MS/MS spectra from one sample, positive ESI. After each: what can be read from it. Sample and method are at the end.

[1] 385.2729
(81.0697,15) C6H9+
(95.0853,23) C7H11+
(107.0853,17) C8H11+
(109.1009,15) C8H13+
(119.0853,13) C9H11+
(121.1009,17)
(135.1165,17) C10H15+
(147.1164,12) C11H15+
(215.1787,13) C16H23+ (loss of C9H14O3)
(231.1375,15) C15H19O2+ (loss of C10H18O)
(349.2519,21) C25H33O+ (loss of 2 H2O)
(367.2621,74) C25H35O2+ (loss of H2O)
(368.2656,13)
(385.2727,100) C25H37O3+ precursor
Ion formula C25H37O3+; adduct and structure open. Confidence 1.00. It comes off at 296 s.

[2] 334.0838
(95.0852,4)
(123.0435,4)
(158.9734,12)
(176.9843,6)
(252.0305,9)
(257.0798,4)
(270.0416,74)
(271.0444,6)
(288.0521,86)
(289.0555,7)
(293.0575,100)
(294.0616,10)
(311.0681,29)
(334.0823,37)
Unknown. It comes off at 298 s.

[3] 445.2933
(85.0645,20) C5H9O+
(95.0489,12) C6H7O+
(97.0646,29) C6H9O+
(113.0594,18) C6H9O2+
(143.0851,12) C11H11+
(161.1319,15) C12H17+
(267.1736,61) C19H23O+ (loss of C8H18O4)
(285.1841,41) C19H25O2+ (loss of C8H16O3)
(297.2203,21) C21H29O+ (loss of C6H12O4)
(390.0698,26)
(391.2621,24) C27H35O2+ (loss of 3 H2O)
(409.2720,52) C27H37O3+ (loss of 2 H2O)
(427.2809,41)
(445.2936,100) C27H41O5+ precursor
Ion formula C27H41O5+; adduct and structure open. Confidence 1.00. It comes off at 300 s.

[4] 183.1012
(113.9634,3)
(123.0436,10) C7H7O2+ (loss of C3H8O)
(125.0593,6) C7H9O2+ (loss of C3H6O)
(137.0958,2)
(139.0751,8) C8H11O2+ (loss of C2H4O)
(141.0542,100) C7H9O3+ (loss of C3H6)
(142.0577,4)
(165.0905,13) C10H13O2+ (loss of H2O)
(166.0841,2)
(167.0698,5)
(183.1011,47) C10H15O3+ precursor
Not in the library, but it fragments like 2-Methyl-5-(prop-1-en-2-yl)cyclohex-3-enone (C=C(C)C1C=CC(C)C(=O)C1) offset by +31.9898 = +O2. Likely C10H14O3, observed as [M+H]+. Suggests two more oxygens. The link is tentative. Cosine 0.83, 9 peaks. It comes off at 303 s.

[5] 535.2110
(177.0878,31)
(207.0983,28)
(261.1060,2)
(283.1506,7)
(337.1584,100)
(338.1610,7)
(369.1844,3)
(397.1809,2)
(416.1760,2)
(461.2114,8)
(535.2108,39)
No annotation. It comes off at 303 s.

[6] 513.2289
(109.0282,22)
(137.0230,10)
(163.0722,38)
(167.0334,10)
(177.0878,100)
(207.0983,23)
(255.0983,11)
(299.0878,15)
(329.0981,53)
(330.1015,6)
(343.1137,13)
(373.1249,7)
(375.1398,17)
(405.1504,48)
Unassigned. It comes off at 304 s.

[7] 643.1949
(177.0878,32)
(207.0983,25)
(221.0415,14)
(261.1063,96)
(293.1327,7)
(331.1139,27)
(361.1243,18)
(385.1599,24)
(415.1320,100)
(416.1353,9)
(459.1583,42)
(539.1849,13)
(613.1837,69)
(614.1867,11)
No confident match or formula. It comes off at 305 s.

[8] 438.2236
(81.0697,1)
(86.0962,1) C5H12N+
(95.0852,1)
(107.0851,1)
(128.0702,2) C6H10NO2+
(136.0753,1) C8H10NO+
(177.0880,1)
(199.1796,1)
(210.0367,5) C7H9NNaO5+
(227.1751,1)
(269.1865,1)
(394.1974,26) C22H29NNaO4+ (loss of C2H4O)
(395.2011,4)
(438.2236,100) C24H33NNaO5+ precursor
C24H33NNaO5+; most likely C24H33NO5 as [M+Na]+. No structure assigned. Confidence 0.94. It comes off at 307 s.

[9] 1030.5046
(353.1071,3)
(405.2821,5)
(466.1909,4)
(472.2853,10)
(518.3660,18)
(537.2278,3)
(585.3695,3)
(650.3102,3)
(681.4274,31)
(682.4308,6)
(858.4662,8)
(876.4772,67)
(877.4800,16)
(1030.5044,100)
No confident match or formula. It comes off at 309 s.

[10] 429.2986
(67.0541,14) C5H7+
(85.0645,53) C5H9O+
(95.0852,12) C7H11+
(113.0593,32) C6H9O2+
(145.1007,24) C11H13+
(147.1164,16) C11H15+
(171.1162,12) C13H15+
(173.1320,14) C13H17+
(251.1787,20) C19H23+ (loss of C8H18O4)
(269.1892,19) C19H25O+ (loss of C8H16O3)
(287.1996,100) C19H27O2+ (loss of C8H14O2)
(288.2031,12)
(411.2881,25) C27H39O3+ (loss of H2O)
(429.2982,54) C27H41O4+ precursor
Ion formula C27H41O4+; adduct and structure open. Confidence 1.00. It comes off at 309 s.

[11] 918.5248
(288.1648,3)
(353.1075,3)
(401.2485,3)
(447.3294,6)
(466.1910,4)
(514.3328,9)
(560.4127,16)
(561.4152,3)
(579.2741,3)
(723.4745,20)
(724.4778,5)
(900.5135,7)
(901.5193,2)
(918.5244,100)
Unassigned. It comes off at 310 s.

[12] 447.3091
(85.0645,23) C5H9O+
(113.0593,19) C6H9O2+
(145.1007,13) C11H13+
(173.1319,12) C13H17+
(251.1786,13)
(269.1892,17) C19H25O+ (loss of C8H18O4)
(287.1996,100) C19H27O2+ (loss of C8H16O3)
(288.2030,13)
(305.2101,30) C19H29O3+ (loss of C8H14O2)
(371.2567,13) C24H35O3+ (loss of C3H8O2)
(392.0651,18)
(411.2879,15) C27H39O3+ (loss of 2 H2O)
(429.2984,29) C27H41O4+ (loss of H2O)
(447.3089,21) C27H43O5+ precursor
Ion formula C27H43O5+; adduct and structure open. Confidence 1.00. It comes off at 310 s.

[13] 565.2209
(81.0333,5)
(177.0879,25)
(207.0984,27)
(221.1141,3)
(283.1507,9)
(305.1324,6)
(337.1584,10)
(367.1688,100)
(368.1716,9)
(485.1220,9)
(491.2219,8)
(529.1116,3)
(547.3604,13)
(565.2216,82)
No confident match or formula. It comes off at 312 s.

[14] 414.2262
(105.0696,63) C8H9+
(121.0645,29) C8H9O+
(161.1320,71) C12H17+
(162.0545,52) C9H8NO2+
(164.0701,69) C9H10NO2+
(190.0858,69) C11H12NO2+
(208.0963,58) C11H14NO3+
(253.1944,41) C19H25+ (loss of C5H7NO5)
(271.2049,42) C19H27O+ (loss of C5H5NO4)
(282.1844,100) C19H24NO+ (loss of C5H8O4)
(296.1999,31) C20H26NO+ (loss of C4H6O4)
(324.1947,95) C21H26NO2+ (loss of C3H6O3)
(352.1895,28) C22H26NO3+ (loss of C2H6O2)
(414.2285,22) C24H32NO5+ precursor
Ion formula C24H32NO5+; adduct and structure open. Confidence 0.95. It comes off at 312 s.

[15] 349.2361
(81.0697,41) C6H9+
(95.0489,57) C6H7O+
(95.0853,48) C7H11+
(107.0852,38) C8H11+
(109.1009,100) C8H13+
(113.0593,51) C6H9O2+
(121.1008,42)
(123.0437,63) C7H7O2+
(135.1166,46) C10H15+
(141.0542,44) C7H9O3+
(191.1790,37) C14H23+ (loss of C7H10O4)
(313.2157,51) C21H29O2+ (loss of 2 H2O)
(331.2251,35) C21H31O3+ (loss of H2O)
(349.2377,39) C21H33O4+ precursor
C21H33O4+; most likely C21H32O4 as [M+H]+. No structure assigned. Likely class: Prenol lipids. Confidence 0.92. It comes off at 313 s.

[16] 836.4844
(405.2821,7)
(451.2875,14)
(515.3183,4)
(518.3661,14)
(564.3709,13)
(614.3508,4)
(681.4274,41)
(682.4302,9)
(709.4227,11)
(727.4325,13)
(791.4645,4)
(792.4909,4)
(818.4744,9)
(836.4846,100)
No annotation. It comes off at 317 s.

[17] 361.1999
(95.0489,29) C6H7O+
(95.0853,17) C7H11+
(123.0437,100) C7H7O2+
(141.0543,18) C7H9O3+
(145.1008,20) C11H13+
(147.1164,20) C11H15+
(201.0905,16) C13H13O2+ (loss of C8H16O3)
(203.1425,32) C14H19O+ (loss of C7H10O4)
(279.1732,16) C20H23O+ (loss of CH6O4)
(297.1838,27) C20H25O2+ (loss of CH2O2 + H2O)
(307.1684,15) C21H23O2+ (loss of 3 H2O)
(325.1789,33) C21H25O3+ (loss of 2 H2O)
(343.1891,83) C21H27O4+ (loss of H2O)
(361.1988,16) C21H29O5+ precursor
Ion formula C21H29O5+; adduct and structure open. Likely class: Prenol lipids. Confidence 1.00. It comes off at 318 s.

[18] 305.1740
(113.0594,41) C6H9O2+ (loss of C12H16O2)
(114.0628,5)
(133.1008,5) C10H13+ (loss of C8H12O4)
(135.1165,3)
(139.0387,7) C7H7O3+ (loss of C11H18O)
(165.0542,48) C9H9O3+ (loss of C9H16O)
(191.0697,4)
(205.0854,5) C12H13O3+ (loss of C6H12O)
(209.1317,4)
(219.1008,4)
(231.1011,7) C14H15O3+ (loss of C4H10O)
(232.1085,8)
(287.1633,100) C18H23O3+ (loss of H2O)
(288.1667,12)
Ion formula C18H25O4+; adduct and structure open. Confidence 1.00. It comes off at 319 s.

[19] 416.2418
(58.0653,41) C3H8N+
(81.0697,48) C6H9+
(95.0853,38) C7H11+
(102.0548,49) C4H8NO2+
(119.0852,43) C9H11+
(120.0653,41) C4H10NO3+
(152.0338,46) C7H6NO3+
(159.1164,33) C12H15+
(170.0443,41) C7H8NO4+
(173.1321,46) C13H17+
(188.0549,100) C7H10NO5+
(201.1634,30) C15H21+
(229.1945,45) C17H25+ (loss of C7H9NO5)
(271.2053,56) C19H27O+ (loss of C5H7NO4)
Ion formula C24H34NO5+; adduct and structure open. Confidence 0.99. It comes off at 323 s.

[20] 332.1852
(81.0697,1) C6H9+
(93.0697,2) C7H9+
(107.0853,1) C8H11+
(135.1165,3) C10H15+ (loss of C9H11NO4)
(140.0339,2) C6H6NO3+ (loss of C13H20O)
(149.1321,2) C11H17+ (loss of C8H9NO4)
(154.0495,2) C7H8NO3+ (loss of C12H18O)
(182.0443,11) C8H8NO4+ (loss of C11H18)
(210.0756,4) C10H12NO4+ (loss of C9H14)
(264.1223,2) C14H18NO4+ (loss of C5H8)
(277.1302,2) C15H19NO4+•
(304.1898,7) C18H26NO3+ (loss of CO)
(314.1743,2) C19H24NO3+ (loss of H2O)
(332.1845,100) C19H26NO4+ precursor
Ion formula C19H26NO4+; adduct and structure open. Confidence 1.00. It comes off at 323 s.

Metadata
Organism or sample type: Alternaria
Mass spectrometer: Q Exactive
Study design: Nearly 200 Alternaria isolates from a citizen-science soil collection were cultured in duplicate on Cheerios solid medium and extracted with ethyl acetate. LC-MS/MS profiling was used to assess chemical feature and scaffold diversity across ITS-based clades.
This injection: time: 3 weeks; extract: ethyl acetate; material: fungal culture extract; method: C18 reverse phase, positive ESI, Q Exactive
Data set: Chemical and Genetic Fungal Diversity
